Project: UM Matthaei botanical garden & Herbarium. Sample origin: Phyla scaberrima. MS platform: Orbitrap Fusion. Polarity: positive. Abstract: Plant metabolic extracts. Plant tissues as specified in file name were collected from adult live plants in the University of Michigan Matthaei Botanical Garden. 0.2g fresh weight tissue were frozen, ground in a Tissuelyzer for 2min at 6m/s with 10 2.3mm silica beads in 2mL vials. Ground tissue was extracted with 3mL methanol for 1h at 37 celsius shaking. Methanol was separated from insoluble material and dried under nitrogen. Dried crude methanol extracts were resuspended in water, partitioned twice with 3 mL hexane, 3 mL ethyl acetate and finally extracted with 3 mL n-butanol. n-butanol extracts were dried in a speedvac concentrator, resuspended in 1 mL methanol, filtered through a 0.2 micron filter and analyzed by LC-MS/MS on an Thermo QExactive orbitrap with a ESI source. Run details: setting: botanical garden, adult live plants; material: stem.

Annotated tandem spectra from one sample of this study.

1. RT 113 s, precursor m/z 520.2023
236.091/4% = C12H14NO4+
262.105/3%
272.092/7%
290.102/14%
304.117/7%
308.113/6% = C15H18NO6+
314.749/4%
322.128/16% = C16H20NO6+
326.122/19%
340.138/18% = C16H22NO7+
341.053/3%
358.149/27% = C16H24NO8+
430.165/3%
466.172/5%
484.179/6%
488.174/4% = C21H30NO12+ (loss of CH4O)
502.190/10% = C22H32NO12+ (loss of H2O)
520.202/100% = C22H34NO13+ (precursor)
Annotation: Likely formula C22H33NO13 ([M+H]+, ion C22H34NO13+).

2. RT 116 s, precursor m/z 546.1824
85.029/4% = C4H5O2+
97.029/2%
145.049/2%
264.086/2%
278.105/3%
287.092/3%
304.117/35% = C16H18NO5+
306.097/3%
322.128/7% = C16H20NO6+
324.107/4% = C15H18NO7+
334.091/12% = C16H16NO7+
338.123/6% = C16H20NO7+
348.108/11% = C17H18NO7+
352.102/63% = C16H18NO8+
356.134/3%
366.118/74% = C17H20NO8+
384.128/100% = C17H22NO9+
546.177/32% = C23H32NO14+ (precursor)
Annotation: Ion C23H32NO14+; neutral C23H31NO14, RDBE 9; structure open.

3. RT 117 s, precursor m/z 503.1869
85.029/15% = C4H5O2+
124.039/29% = C6H6NO2+
159.075/20% = C6H11N2O3+
165.055/47% = C9H9O3+
179.070/23% = C10H11O3+
200.000/11%
221.092/100% = C11H13N2O3+
222.039/25% = C10H8NO5+
239.066/46% = C10H11N2O5+
241.082/18% = C10H13N2O5+
255.098/21% = C11H15N2O5+
292.083/14%
309.107/29% = C14H17N2O6+
323.121/56%
341.133/34% = C15H21N2O7+
370.865/12%
443.213/22%
485.236/20%
Annotation: Likely formula C21H30N2O12 ([M+H]+, ion C21H31N2O12+).

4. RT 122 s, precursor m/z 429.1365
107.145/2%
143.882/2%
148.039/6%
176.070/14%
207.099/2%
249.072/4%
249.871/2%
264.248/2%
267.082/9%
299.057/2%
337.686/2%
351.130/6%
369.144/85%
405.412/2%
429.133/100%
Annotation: Unassigned.

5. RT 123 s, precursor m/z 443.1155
84.907/3%
94.986/3%
98.970/3%
101.926/3%
203.053/10% = C6H12NaO6+
249.037/15% = C10H10NaO6+
263.052/7% = C11H12NaO6+
265.068/7% = C11H14NaO6+
281.062/100% = C11H14NaO7+
281.201/11%
287.860/4%
443.116/78% = C17H24NaO12+ (precursor)
Annotation: Likely formula C17H24O12 ([M+Na]+, ion C17H24NaO12+). Class: Prenol lipids.

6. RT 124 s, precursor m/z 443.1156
168.201/3%
203.052/13% = C6H12NaO6+
210.018/3%
249.036/20% = C10H10NaO6+
263.052/8% = C11H12NaO6+
265.067/7% = C11H14NaO6+
268.196/3%
273.120/3%
281.063/100% = C11H14NaO7+
281.201/7%
327.053/2%
443.115/86% = C17H24NaO12+ (precursor)
Annotation: Likely formula C17H24O12 ([M+Na]+, ion C17H24NaO12+). Class: Prenol lipids.

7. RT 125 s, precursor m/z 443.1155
132.050/2%
185.042/3%
203.052/13% = C6H12NaO6+
249.036/15% = C10H10NaO6+
263.053/12% = C11H12NaO6+
265.069/6% = C11H14NaO6+
281.063/100% = C11H14NaO7+
281.200/5%
417.111/3%
443.115/81% = C17H24NaO12+ (precursor)
Annotation: Likely formula C17H24O12 ([M+Na]+, ion C17H24NaO12+). Class: Prenol lipids.

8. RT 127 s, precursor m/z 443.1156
62.075/4%
63.006/4%
170.955/5%
203.052/13% = C6H12NaO6+
249.037/17% = C10H10NaO6+
263.053/12% = C11H12NaO6+
265.069/7%
281.062/100% = C11H14NaO7+
361.696/5%
443.115/87% = C17H24NaO12+ (precursor)
Annotation: Likely formula C17H24O12 ([M+Na]+, ion C17H24NaO12+). Class: Prenol lipids.

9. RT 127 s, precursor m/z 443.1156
57.081/5%
78.092/5%
137.879/5%
169.957/5%
203.052/12% = C6H12NaO6+
249.036/14% = C10H10NaO6+
265.068/9% = C11H14NaO6+
266.106/6%
281.063/100% = C11H14NaO7+
443.115/78% = C17H24NaO12+ (precursor)
Annotation: Likely formula C17H24O12 ([M+Na]+, ion C17H24NaO12+).

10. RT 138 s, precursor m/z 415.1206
111.113/2%
163.151/3%
165.016/5% = C6H6NaO4+
235.057/8% = C10H12NaO5+
253.068/4% = C10H14NaO6+
345.344/3%
355.163/13%
369.143/6%
397.110/80% = C16H22NaO10+ (loss of H2O)
415.119/100% = C16H24NaO11+ (precursor)
Annotation: Likely formula C16H24O11 ([M+Na]+, ion C16H24NaO11+).

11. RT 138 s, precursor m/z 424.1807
71.050/3%
85.029/3%
127.038/5% = C6H7O3+
131.034/4% = C5H7O4+
139.039/25% = C7H7O3+
141.054/14% = C7H9O3+
149.060/4% = C9H9O2+
155.033/5%
157.049/4% = C7H9O4+
167.070/8% = C9H11O3+
177.054/19% = C10H9O3+
181.085/20% = C10H13O3+
183.065/42% = C9H11O4+
191.070/6% = C11H11O3+
195.065/95% = C10H11O4+
209.080/28% = C11H13O4+
227.091/100% = C11H15O5+
398.857/3%
Annotation: Putatively Morroniside (C17H26O11, [M+NH4]+): COC(=O)C1=COC(OC2OC(CO)C(O)C(O)C2O)C2C(C)OC(O)CC12 A positional isomer or stereoisomer could give the same spectrum. (Organooxygen compounds)

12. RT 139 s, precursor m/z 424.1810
127.039/4% = C6H7O3+
131.033/5% = C5H7O4+
133.065/3%
139.039/26% = C7H7O3+
141.054/11% = C7H9O3+
149.059/6% = C9H9O2+
151.038/3%
151.075/3% = C9H11O2+
155.034/6%
157.049/4% = C7H9O4+
167.070/8% = C9H11O3+
177.055/16% = C10H9O3+
181.086/16% = C10H13O3+
183.065/40% = C9H11O4+
191.069/4% = C11H11O3+
195.065/100% = C10H11O4+
209.080/26% = C11H13O4+
227.091/98% = C11H15O5+
Annotation: [M+NH4]+, C17H26O11, O1C=C(C(=O)OC)C2CC(O)OC(C)C2C1OC1OC(CO)C(O)C(O)C1O, Morroniside [level 2] Regioisomers cannot be ruled out by MS2.

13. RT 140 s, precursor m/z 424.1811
85.029/4%
127.039/5% = C6H7O3+
131.034/5% = C5H7O4+
139.039/25% = C7H7O3+
141.054/11% = C7H9O3+
149.060/4% = C9H9O2+
151.039/3%
151.075/3% = C9H11O2+
155.034/7%
157.049/5% = C7H9O4+
167.070/10% = C9H11O3+
177.055/17% = C10H9O3+
181.085/17% = C10H13O3+
183.065/42% = C9H11O4+
191.070/5% = C11H11O3+
195.065/100% = C10H11O4+
209.081/24% = C11H13O4+
227.091/99% = C11H15O5+
Annotation: Neutral formula C17H26O11 ([M+NH4]+); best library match Morroniside, SMILES COC(=O)C1=COC(OC2OC(CO)C(O)C(O)C2O)C2C(C)OC(O)CC12. No standard was run, so an isomer is possible.

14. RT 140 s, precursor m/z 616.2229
139.039/7% = C7H7O3+
141.054/3%
146.060/3%
164.070/69% = C9H10NO2+
177.055/2%
181.086/5% = C10H13O3+
183.065/7% = C9H11O4+
192.065/14% = C10H10NO3+
195.064/19% = C10H11O4+
209.081/6% = C11H13O4+
210.076/100% = C10H12NO4+
227.091/22% = C11H15O5+
Annotation: Tentative composition C27H38NO15+.

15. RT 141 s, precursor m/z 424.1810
71.050/3%
127.039/4% = C6H7O3+
131.034/4% = C5H7O4+
133.065/2%
139.039/23% = C7H7O3+
141.054/12% = C7H9O3+
149.059/6% = C9H9O2+
151.075/3% = C9H11O2+
155.034/4%
157.049/4% = C7H9O4+
167.070/8% = C9H11O3+
177.054/19% = C10H9O3+
181.085/16% = C10H13O3+
183.065/41% = C9H11O4+
191.070/3% = C11H11O3+
195.065/100% = C10H11O4+
209.081/22% = C11H13O4+
227.091/91% = C11H15O5+
Annotation: Neutral formula C17H26O11 ([M+NH4]+); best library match Morroniside, SMILES COC(=O)C1=COC(OC2OC(CO)C(O)C(O)C2O)C2C(C)OC(O)CC12. Stereochemistry is not determined.

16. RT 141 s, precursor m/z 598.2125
139.039/3%
141.055/3%
146.060/4% = C9H8NO+
164.070/67% = C9H10NO2+
183.064/2%
192.065/14% = C10H10NO3+
195.065/6% = C10H11O4+
210.076/100% = C10H12NO4+
227.091/4%
Annotation: The ion is C27H36NO14+.

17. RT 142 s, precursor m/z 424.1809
71.050/3%
85.029/3%
127.039/4% = C6H7O3+
131.034/6% = C5H7O4+
139.039/25% = C7H7O3+
141.054/12% = C7H9O3+
149.060/5% = C9H9O2+
151.075/3% = C9H11O2+
155.034/4%
157.050/5% = C7H9O4+
167.070/10% = C9H11O3+
177.054/15% = C10H9O3+
181.086/14% = C10H13O3+
183.065/43% = C9H11O4+
191.070/5% = C11H11O3+
195.065/98% = C10H11O4+
209.080/25% = C11H13O4+
227.091/100% = C11H15O5+
Annotation: [M+NH4]+ of Morroniside (C17H26O11); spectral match. COC(=O)C1=COC(OC2OC(CO)C(O)C(O)C2O)C2C(C)OC(O)CC12 A positional isomer or stereoisomer could give the same spectrum. Class: Organic oxygen compounds / Organooxygen compounds.

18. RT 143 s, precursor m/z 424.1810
71.050/3%
85.029/2%
127.039/5% = C6H7O3+
131.034/6% = C5H7O4+
139.039/26% = C7H7O3+
141.054/10% = C7H9O3+
145.050/3%
149.059/5% = C9H9O2+
155.034/3%
157.050/4% = C7H9O4+
167.070/9% = C9H11O3+
177.054/18% = C10H9O3+
181.085/19% = C10H13O3+
183.065/41% = C9H11O4+
191.070/4% = C11H11O3+
195.065/97% = C10H11O4+
209.081/26% = C11H13O4+
227.091/100% = C11H15O5+
Annotation: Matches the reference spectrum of Morroniside. Formula C17H26O11, ion [M+NH4]+, structure COC(=O)C1=COC(OC2OC(CO)C(O)C(O)C2O)C2C(C)OC(O)CC12. No standard was run, so an isomer is possible. Compound class: Organic oxygen compounds / Organooxygen compounds.

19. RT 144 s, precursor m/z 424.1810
71.050/3%
85.029/3%
127.039/5% = C6H7O3+
131.034/5% = C5H7O4+
139.039/25% = C7H7O3+
141.054/11% = C7H9O3+
149.060/5% = C9H9O2+
151.076/2% = C9H11O2+
155.034/4%
157.049/4% = C7H9O4+
167.070/9% = C9H11O3+
177.054/20% = C10H9O3+
181.086/20% = C10H13O3+
183.065/43% = C9H11O4+
191.070/5% = C11H11O3+
195.065/100% = C10H11O4+
209.081/23% = C11H13O4+
227.091/100% = C11H15O5+
Annotation: Level 2: Morroniside | C17H26O11 | [M+NH4]+ | COC(=O)C1=COC(OC2OC(CO)C(O)C(O)C2O)C2C(C)OC(O)CC12 A positional isomer or stereoisomer could give the same spectrum.

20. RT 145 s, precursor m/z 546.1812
65.890/2%
85.028/3%
287.091/3%
304.117/41% = C16H18NO5+
322.128/17% = C16H20NO6+
334.092/41% = C16H16NO7+
337.673/3%
337.757/3%
348.108/6%
352.103/24% = C16H18NO8+
366.117/100% = C17H20NO8+
384.128/55% = C17H22NO9+
484.185/4%
536.369/3%
Annotation: Precursor ion composition C23H32NO14+; no structure assigned.

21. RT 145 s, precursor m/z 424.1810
71.050/4%
85.029/3%
127.039/5% = C6H7O3+
131.034/5% = C5H7O4+
139.039/25% = C7H7O3+
141.054/12% = C7H9O3+
149.059/6% = C9H9O2+
151.075/3% = C9H11O2+
155.034/4%
157.050/4% = C7H9O4+
167.070/10% = C9H11O3+
177.054/18% = C10H9O3+
181.086/17% = C10H13O3+
183.065/44% = C9H11O4+
191.070/4% = C11H11O3+
195.065/100% = C10H11O4+
209.081/28% = C11H13O4+
227.091/99% = C11H15O5+
Annotation: Neutral formula C17H26O11 ([M+NH4]+); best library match Morroniside, SMILES COC(=O)C1=COC(OC2OC(CO)C(O)C(O)C2O)C2C(C)OC(O)CC12. No standard was run, so an isomer is possible. Belongs to Organic oxygen compounds / Organooxygen compounds.

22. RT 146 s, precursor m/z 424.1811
71.050/4%
85.029/2%
127.039/5% = C6H7O3+
131.034/5% = C5H7O4+
139.039/24% = C7H7O3+
141.054/10% = C7H9O3+
149.060/5% = C9H9O2+
151.075/2% = C9H11O2+
155.034/5%
157.049/4% = C7H9O4+
167.070/9% = C9H11O3+
177.054/16% = C10H9O3+
181.086/17% = C10H13O3+
183.065/39% = C9H11O4+
191.070/3% = C11H11O3+
195.065/97% = C10H11O4+
209.080/25% = C11H13O4+
227.091/100% = C11H15O5+
Annotation: [M+NH4]+ of Morroniside (C17H26O11); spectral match. COC(=O)C1=COC(OC2OC(CO)C(O)C(O)C2O)C2C(C)OC(O)CC12 Isomers are not excluded.

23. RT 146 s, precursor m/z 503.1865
85.029/7% = C4H5O2+
124.039/24% = C6H6NO2+
159.075/15% = C6H11N2O3+
165.054/32% = C9H9O3+
221.092/100% = C11H13N2O3+
222.039/18% = C10H8NO5+
223.071/18% = C10H11N2O4+
239.066/24% = C10H11N2O5+
241.081/11% = C10H13N2O5+
247.108/5%
255.097/19% = C11H15N2O5+
274.071/7% = C14H12NO5+
281.113/9% = C13H17N2O5+
291.096/16%
292.081/16% = C14H14NO6+
309.107/19% = C14H17N2O6+
323.123/53% = C15H19N2O6+
341.133/27% = C15H21N2O7+
Annotation: Likely formula C21H30N2O12 ([M+H]+, ion C21H31N2O12+).

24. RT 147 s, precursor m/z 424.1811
71.050/3%
85.029/2%
95.049/2%
127.039/5% = C6H7O3+
131.034/6% = C5H7O4+
139.039/24% = C7H7O3+
141.054/11% = C7H9O3+
149.060/4% = C9H9O2+
155.034/4%
157.049/5% = C7H9O4+
167.070/9% = C9H11O3+
177.054/15% = C10H9O3+
181.085/17% = C10H13O3+
183.065/39% = C9H11O4+
191.070/4% = C11H11O3+
195.065/96% = C10H11O4+
209.080/26% = C11H13O4+
227.091/100% = C11H15O5+
Annotation: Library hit: Morroniside; C17H26O11; [M+NH4]+; C(=O)(OC)C1=COC(OC2OC(CO)C(O)C(O)C2O)C2C(C)OC(O)CC12. A positional isomer or stereoisomer could give the same spectrum.

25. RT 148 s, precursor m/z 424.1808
71.050/3%
127.039/5% = C6H7O3+
131.034/6% = C5H7O4+
139.039/24% = C7H7O3+
141.054/12% = C7H9O3+
145.049/3%
149.059/5% = C9H9O2+
151.075/3% = C9H11O2+
155.033/4%
157.049/5% = C7H9O4+
167.070/9% = C9H11O3+
177.054/17% = C10H9O3+
181.086/17% = C10H13O3+
183.065/41% = C9H11O4+
191.070/3% = C11H11O3+
195.065/92% = C10H11O4+
209.080/25% = C11H13O4+
227.091/100% = C11H15O5+
Annotation: Neutral formula C17H26O11 ([M+NH4]+); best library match Morroniside, SMILES COC(=O)C1=COC(OC2OC(CO)C(O)C(O)C2O)C2C(C)OC(O)CC12. Stereochemistry is not determined. Belongs to Organooxygen compounds.

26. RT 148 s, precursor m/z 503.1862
124.039/28% = C6H6NO2+
133.061/8% = C4H9N2O3+
139.039/8% = C7H7O3+
159.076/17% = C6H11N2O3+
165.054/42% = C9H9O3+
177.103/7% = C10H13N2O+
221.092/100% = C11H13N2O3+
222.040/14% = C10H8NO5+
223.071/18% = C10H11N2O4+
239.065/24% = C10H11N2O5+
241.082/12% = C10H13N2O5+
253.083/8%
255.097/26% = C11H15N2O5+
291.096/18% = C14H15N2O5+
292.081/13% = C14H14NO6+
309.107/18% = C14H17N2O6+
323.123/55% = C15H19N2O6+
341.135/29% = C15H21N2O7+
Annotation: Likely formula C21H30N2O12 ([M+H]+, ion C21H31N2O12+).

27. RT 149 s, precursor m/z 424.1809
71.050/4%
127.039/4% = C6H7O3+
131.033/6% = C5H7O4+
139.039/24% = C7H7O3+
141.054/12% = C7H9O3+
149.059/6% = C9H9O2+
151.039/3%
151.075/3% = C9H11O2+
155.034/4%
157.050/4% = C7H9O4+
167.070/9% = C9H11O3+
177.054/19% = C10H9O3+
181.085/19% = C10H13O3+
183.065/43% = C9H11O4+
191.070/4% = C11H11O3+
195.065/100% = C10H11O4+
209.080/26% = C11H13O4+
227.091/100% = C11H15O5+
Annotation: Morroniside, C17H26O11, [M+NH4]+, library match (level 2). SMILES COC(=O)C1=COC(OC2OC(CO)C(O)C(O)C2O)C2C(C)OC(O)CC12 Regioisomers cannot be ruled out by MS2. Belongs to Organic oxygen compounds > Organooxygen compounds.

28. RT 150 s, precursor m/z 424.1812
71.050/4%
127.039/5% = C6H7O3+
131.034/6% = C5H7O4+
139.039/25% = C7H7O3+
141.054/14% = C7H9O3+
145.049/3%
149.059/5% = C9H9O2+
151.039/2%
155.034/5%
157.049/3% = C7H9O4+
167.070/8% = C9H11O3+
177.054/21% = C10H9O3+
181.086/17% = C10H13O3+
183.065/42% = C9H11O4+
191.070/3% = C11H11O3+
195.065/100% = C10H11O4+
209.080/26% = C11H13O4+
227.091/96% = C11H15O5+
Annotation: Neutral formula C17H26O11 ([M+NH4]+); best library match Morroniside, SMILES COC(=O)C1=COC(OC2OC(CO)C(O)C(O)C2O)C2C(C)OC(O)CC12. A positional isomer or stereoisomer could give the same spectrum. Class: Organic oxygen compounds > Organooxygen compounds.

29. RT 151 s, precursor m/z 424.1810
71.050/3%
127.039/6% = C6H7O3+
131.034/6% = C5H7O4+
139.039/25% = C7H7O3+
141.054/10% = C7H9O3+
145.049/3%
149.059/4% = C9H9O2+
151.039/2%
155.033/5%
157.049/5% = C7H9O4+
167.070/9% = C9H11O3+
177.054/18% = C10H9O3+
181.086/16% = C10H13O3+
183.065/41% = C9H11O4+
191.070/4% = C11H11O3+
195.065/98% = C10H11O4+
209.081/26% = C11H13O4+
227.091/100% = C11H15O5+
Annotation: C17H26O11, seen as [M+NH4]+. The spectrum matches Morroniside, C1(CO)OC(OC2OC=C(C(=O)OC)C3CC(O)OC(C)C23)C(O)C(O)C1O (MSI level 2). No standard was run, so an isomer is possible.
